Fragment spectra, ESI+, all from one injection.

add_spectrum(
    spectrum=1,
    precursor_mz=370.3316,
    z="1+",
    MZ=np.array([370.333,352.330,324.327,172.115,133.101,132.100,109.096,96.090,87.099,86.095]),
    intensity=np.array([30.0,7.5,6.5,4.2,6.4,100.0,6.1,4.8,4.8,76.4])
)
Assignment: Likely formula C22H43NO3 ([M+H]+, ion C22H44NO3+). Class: Carboxylic acids and derivatives. (p = 0.96). Retention time: 451 s.
Candidates for C22H43NO3 [M+H]+, with the chance of each: Leu-C16:0, CCCCCCCCCCCCCCCC(=O)NC(CC(C)C)C(=O)O 30%; N-Palmitoyl isoleucine, CCCCCCCCCCCCCCCC(=O)NC(C(=O)O)C(C)CC 9%; none of these 61%
Peak assignments: 86.095 C5H12N+; 132.100 C6H14NO2+; 370.333 C22H44NO3+ precursor

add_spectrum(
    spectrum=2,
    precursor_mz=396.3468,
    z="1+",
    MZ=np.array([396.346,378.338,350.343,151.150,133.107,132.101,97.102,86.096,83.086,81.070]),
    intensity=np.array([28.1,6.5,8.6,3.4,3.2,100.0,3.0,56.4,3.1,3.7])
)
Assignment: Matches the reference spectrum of FA 18:1 amide of leucine: C24H45NO3, ion [M+H]+. The chain is known only by its carbons and double bonds. Retention time: 458 s.
Peak assignments: 81.070 C6H9+; 83.086 C6H11+; 86.096 C5H12N+; 97.102 C7H13+; 132.101 C6H14NO2+; 396.346 C24H46NO3+ precursor

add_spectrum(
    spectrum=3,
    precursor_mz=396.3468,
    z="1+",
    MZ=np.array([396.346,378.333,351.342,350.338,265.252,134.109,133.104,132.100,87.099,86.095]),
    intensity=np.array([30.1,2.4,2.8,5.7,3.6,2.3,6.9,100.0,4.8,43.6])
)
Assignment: FA 18:1 amide of leucine, C24H45NO3, [M+H]+ (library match). Retention time: 459 s.
Peak assignments: 86.095 C5H12N+; 132.100 C6H14NO2+; 265.252 C18H33O+; 350.338 C23H44NO+ (CH2O2 lost); 396.346 C24H46NO3+ precursor

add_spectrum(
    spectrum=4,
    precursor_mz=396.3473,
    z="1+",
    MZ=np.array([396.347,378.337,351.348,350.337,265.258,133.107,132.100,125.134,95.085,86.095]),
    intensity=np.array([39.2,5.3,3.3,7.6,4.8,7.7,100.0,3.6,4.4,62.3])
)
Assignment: Tentative: FA 18:1 amide of leucine (C24H45NO3, [M+H]+). Retention time: 460 s.
Peak assignments: 86.095 C5H12N+; 95.085 C7H11+; 132.100 C6H14NO2+; 350.337 C23H44NO+ (CH2O2 lost); 396.347 C24H46NO3+ precursor

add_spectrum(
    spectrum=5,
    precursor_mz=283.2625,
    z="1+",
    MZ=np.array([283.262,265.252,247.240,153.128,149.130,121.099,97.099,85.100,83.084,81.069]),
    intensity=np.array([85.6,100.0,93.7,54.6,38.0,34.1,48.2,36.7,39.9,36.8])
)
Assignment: Ion formula C18H35O2+; adduct and structure open. (p = 1.00). Retention time: 461 s.
Peak assignments: 81.069 C6H9+; 83.084 C6H11+; 85.100 C6H13+; 97.099 C7H13+; 247.240 C18H31+ (2 H2O lost); 265.252 C18H33O+ (H2O lost); 283.262 C18H35O2+ precursor

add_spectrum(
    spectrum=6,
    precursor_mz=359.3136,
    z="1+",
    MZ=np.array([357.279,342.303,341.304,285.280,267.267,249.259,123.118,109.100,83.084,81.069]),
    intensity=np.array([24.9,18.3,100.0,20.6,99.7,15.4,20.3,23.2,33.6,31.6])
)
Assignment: Ion formula C21H43O4+; adduct and structure open. (p = 0.99). Retention time: 467 s.
Peak assignments: 81.069 C6H9+; 83.084 C6H11+; 109.100 C8H13+; 267.267 C18H35O+ (C3H8O3 lost); 341.304 C21H41O3+ (H2O lost)

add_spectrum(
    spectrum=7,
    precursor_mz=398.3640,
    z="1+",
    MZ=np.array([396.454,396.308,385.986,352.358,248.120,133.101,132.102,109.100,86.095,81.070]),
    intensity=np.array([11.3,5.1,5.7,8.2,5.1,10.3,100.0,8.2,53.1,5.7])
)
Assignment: Likely formula C24H47NO3 ([M+H]+, ion C24H48NO3+). (p = 0.95). Retention time: 482 s.
Candidates for C24H47NO3 [M+H]+, with the chance of each: 4-methyl-2-(octadecanoylamino)pentanoic acid, CCCCCCCCCCCCCCCCCC(=O)NC(CC(C)C)C(=O)O 35%; 3-methyl-2-(octadecanoylamino)pentanoic acid, CCCCCCCCCCCCCCCCCC(=O)NC(C(=O)O)C(C)CC 5%; none of these 60%
Peak assignments: 81.070 C6H9+; 86.095 C5H12N+; 109.100 C8H13+; 132.102 C6H14NO2+; 133.101 C10H13+

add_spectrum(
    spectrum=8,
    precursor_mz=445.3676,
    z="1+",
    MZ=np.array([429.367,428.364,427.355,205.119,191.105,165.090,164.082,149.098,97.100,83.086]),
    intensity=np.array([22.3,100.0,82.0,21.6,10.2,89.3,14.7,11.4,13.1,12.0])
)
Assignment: Ion formula C29H49O3+; adduct and structure open. (p = 1.00). Retention time: 484 s.
Peak assignments: 97.100 C7H13+; 164.082 C10H12O2+•; 165.090 C10H13O2+; 191.105 C12H15O2+; 205.119 C13H17O2+; 427.355 C29H47O2+ (H2O lost); 428.364 C29H48O2+•

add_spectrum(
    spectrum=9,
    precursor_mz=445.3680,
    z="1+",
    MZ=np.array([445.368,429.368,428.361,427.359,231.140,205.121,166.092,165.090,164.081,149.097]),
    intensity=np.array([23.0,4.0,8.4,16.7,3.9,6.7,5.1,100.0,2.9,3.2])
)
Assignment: Ion formula C29H49O3+; adduct and structure open. (p = 1.00). Retention time: 488 s.
Peak assignments: 165.090 C10H13O2+; 205.121 C13H17O2+; 445.368 C29H49O3+ precursor

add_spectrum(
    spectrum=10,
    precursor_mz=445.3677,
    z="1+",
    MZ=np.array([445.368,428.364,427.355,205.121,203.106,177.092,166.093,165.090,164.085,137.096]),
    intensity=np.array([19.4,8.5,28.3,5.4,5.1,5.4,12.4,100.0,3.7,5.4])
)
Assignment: Ion formula C29H49O3+; adduct and structure open. (p = 1.00). Retention time: 489 s.
Peak assignments: 137.096 C9H13O+; 165.090 C10H13O2+; 203.106 C13H15O2+; 205.121 C13H17O2+; 427.355 C29H47O2+ (H2O lost); 445.368 C29H49O3+ precursor

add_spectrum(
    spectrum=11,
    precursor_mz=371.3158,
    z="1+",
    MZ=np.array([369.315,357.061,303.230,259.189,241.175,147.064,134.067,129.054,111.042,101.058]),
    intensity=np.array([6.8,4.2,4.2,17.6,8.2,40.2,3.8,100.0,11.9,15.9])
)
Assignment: Level 3: C22H42O4 | [M+H]+ | Di(2-ethylhexyl) adipate or isomer | CCCCC(CC)COC(=O)CCCCC(=O)OCC(CC)CCCC. Retention time: 502 s.
Peak assignments: 101.058 C5H9O2+; 111.042 C6H7O2+; 129.054 C6H9O3+; 147.064 C6H11O4+; 259.189 C14H27O4+

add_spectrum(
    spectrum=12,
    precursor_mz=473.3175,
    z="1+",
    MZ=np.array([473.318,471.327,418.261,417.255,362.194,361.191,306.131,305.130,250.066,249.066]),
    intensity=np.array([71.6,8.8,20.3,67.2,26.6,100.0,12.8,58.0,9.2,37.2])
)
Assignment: Likely formula C29H45O3P ([M+H]+, ion C29H46O3P+). (p = 0.91). Retention time: 503 s.
Candidates for C29H45O3P [M+H]+, with the chance of each: CC(C)(C)c1ccc(OP(C)(=O)Oc2ccc(C(C)(C)C)cc2C(C)(C)C)c(C(C)(C)C)c1 25%; bis(2,4-ditert-butylphenyl) methyl phosphite, COP(Oc1ccc(C(C)(C)C)cc1C(C)(C)C)Oc1ccc(C(C)(C)C)cc1C(C)(C)C 14%; Cc1cc(C(C)(C)C)c(OP(O)Oc2ccc(C(C)(C)C)cc2C(C)(C)C)c(C(C)(C)C)c1 11%; none of these 50%
Peak assignments: 305.130 C17H22O3P+; 361.191 C21H30O3P+; 417.255 C25H38O3P+ (C4H8 lost); 473.318 C29H46O3P+ precursor

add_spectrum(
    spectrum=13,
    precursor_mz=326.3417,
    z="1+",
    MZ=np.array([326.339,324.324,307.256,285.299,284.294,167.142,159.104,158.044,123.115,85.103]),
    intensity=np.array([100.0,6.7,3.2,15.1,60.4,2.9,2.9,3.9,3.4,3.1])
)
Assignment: Ion formula C21H44NO+; adduct and structure open. (p = 0.91). Retention time: 505 s.
Candidates for C21H43NO [M+H]+, with the chance of each: N-propan-2-yloctadecanamide, CCCCCCCCCCCCCCCCCC(=O)NC(C)C 11%; 16-methyl-N-propan-2-ylheptadecanamide, CC(C)CCCCCCCCCCCCCCC(=O)NC(C)C 5%; none of these 84%
Peak assignments: 123.115 C9H15+; 167.142 C11H19O+; 284.294 C18H38NO+ (C3H6 lost); 326.339 C21H44NO+ precursor

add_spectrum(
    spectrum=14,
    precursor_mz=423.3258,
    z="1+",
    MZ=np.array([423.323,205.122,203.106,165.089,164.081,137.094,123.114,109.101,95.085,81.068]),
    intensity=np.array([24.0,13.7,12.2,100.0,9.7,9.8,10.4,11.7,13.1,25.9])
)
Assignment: Ion formula C29H43O2+; adduct and structure open. (p = 1.00). Retention time: 521 s.
Candidates, with the chance of each: Vatiquinone, CC(C)=CCCC(C)=CCCC(C)=CCCC(C)(O)CCC1=C(C)C(=O)C(C)=C(C)C1=O as [M+H-H2O]+ 30%; CC(C)=CCCC(C)=CC=CC(C)=CCCC1(C)CCc2c(C)c(O)c(C)c(C)c2O1 as [M+H]+ 10%; none of these 60%
Peak assignments: 81.068 C6H9+; 95.085 C7H11+; 109.101 C8H13+; 165.089 C10H13O2+; 203.106 C13H15O2+; 205.122 C13H17O2+; 423.323 C29H43O2+ precursor

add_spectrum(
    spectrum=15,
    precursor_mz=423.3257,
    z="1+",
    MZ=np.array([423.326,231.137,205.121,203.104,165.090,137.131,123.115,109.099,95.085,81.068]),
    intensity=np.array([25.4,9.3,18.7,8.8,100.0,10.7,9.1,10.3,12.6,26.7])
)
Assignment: Ion formula C29H43O2+; adduct and structure open. (p = 1.00). Retention time: 522 s.
Candidates, with the chance of each: Vatiquinone, CC(C)=CCCC(C)=CCCC(C)=CCCC(C)(O)CCC1=C(C)C(=O)C(C)=C(C)C1=O as [M+H-H2O]+ 30%; CC(C)=CCCC(C)=CC=CC(C)=CCCC1(C)CCc2c(C)c(O)c(C)c(C)c2O1 as [M+H]+ 10%; none of these 60%
Peak assignments: 81.068 C6H9+; 95.085 C7H11+; 109.099 C8H13+; 123.115 C9H15+; 137.131 C10H17+; 165.090 C10H13O2+; 203.104 C13H15O2+; 205.121 C13H17O2+; 231.137 C15H19O2+; 423.326 C29H43O2+ precursor

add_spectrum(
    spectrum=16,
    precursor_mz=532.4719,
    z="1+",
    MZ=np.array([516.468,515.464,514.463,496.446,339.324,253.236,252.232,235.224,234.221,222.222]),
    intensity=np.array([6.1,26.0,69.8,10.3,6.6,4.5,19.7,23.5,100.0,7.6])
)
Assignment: Likely formula C34H61NO3 ([M+H]+, ion C34H62NO3+). (p = 0.96). Retention time: 523 s.
Peak assignments: 222.222 C15H28N+; 234.221 C16H28N+; 252.232 C16H30NO+; 339.324 C22H43O2+; 496.446 C34H58NO+ (2 H2O lost)

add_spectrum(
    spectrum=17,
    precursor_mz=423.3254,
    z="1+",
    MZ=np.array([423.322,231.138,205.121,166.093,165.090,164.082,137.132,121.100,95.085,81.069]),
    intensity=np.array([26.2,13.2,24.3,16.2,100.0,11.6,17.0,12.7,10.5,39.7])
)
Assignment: Ion formula C29H43O2+; adduct and structure open. (p = 1.00). Retention time: 524 s.
Candidates, with the chance of each: Vatiquinone, CC(C)=CCCC(C)=CCCC(C)=CCCC(C)(O)CCC1=C(C)C(=O)C(C)=C(C)C1=O as [M+H-H2O]+ 30%; CC(C)=CCCC(C)=CC=CC(C)=CCCC1(C)CCc2c(C)c(O)c(C)c(C)c2O1 as [M+H]+ 10%; none of these 60%
Peak assignments: 81.069 C6H9+; 95.085 C7H11+; 121.100 C9H13+; 137.132 C10H17+; 164.082 C10H12O2+•; 165.090 C10H13O2+; 205.121 C13H17O2+; 231.138 C15H19O2+; 423.322 C29H43O2+ precursor

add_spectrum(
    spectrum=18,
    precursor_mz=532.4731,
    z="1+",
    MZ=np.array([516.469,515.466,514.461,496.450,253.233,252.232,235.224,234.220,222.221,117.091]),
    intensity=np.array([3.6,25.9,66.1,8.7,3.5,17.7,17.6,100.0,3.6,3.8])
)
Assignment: Likely formula C34H61NO3 ([M+H]+, ion C34H62NO3+). (p = 0.96). Retention time: 524 s.
Peak assignments: 234.220 C16H28N+; 252.232 C16H30NO+; 496.450 C34H58NO+ (2 H2O lost); 514.461 C34H60NO2+ (H2O lost)

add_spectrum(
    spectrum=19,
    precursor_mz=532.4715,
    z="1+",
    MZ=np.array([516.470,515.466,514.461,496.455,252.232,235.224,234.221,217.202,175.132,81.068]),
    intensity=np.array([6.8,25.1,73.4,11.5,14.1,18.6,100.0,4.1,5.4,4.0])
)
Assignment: Likely formula C34H61NO3 ([M+H]+, ion C34H62NO3+). (p = 0.96). Retention time: 525 s.
Peak assignments: 175.132 C9H19O3+; 234.221 C16H28N+; 252.232 C16H30NO+; 514.461 C34H60NO2+ (H2O lost)

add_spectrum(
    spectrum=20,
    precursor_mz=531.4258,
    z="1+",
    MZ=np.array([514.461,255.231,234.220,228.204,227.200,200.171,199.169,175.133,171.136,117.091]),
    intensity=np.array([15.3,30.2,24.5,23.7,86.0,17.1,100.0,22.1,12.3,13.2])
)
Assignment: Ion formula C30H59O7+; adduct and structure open. (p = 0.91). Retention time: 528 s.
Peak assignments: 117.091 C6H13O2+; 171.136 C10H19O2+; 175.133 C9H19O3+; 199.169 C12H23O2+; 227.200 C14H27O2+; 255.231 C16H31O2+

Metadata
Organism: Homo sapiens
Instrument: maXis impact HD
Extract: 90% ethanol-water
Method: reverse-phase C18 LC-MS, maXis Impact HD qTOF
Material: stool (fecal swab)
Project: American Gut Phase 1 - Metabolomics
Keywords: human, stool, fecal, metabolome
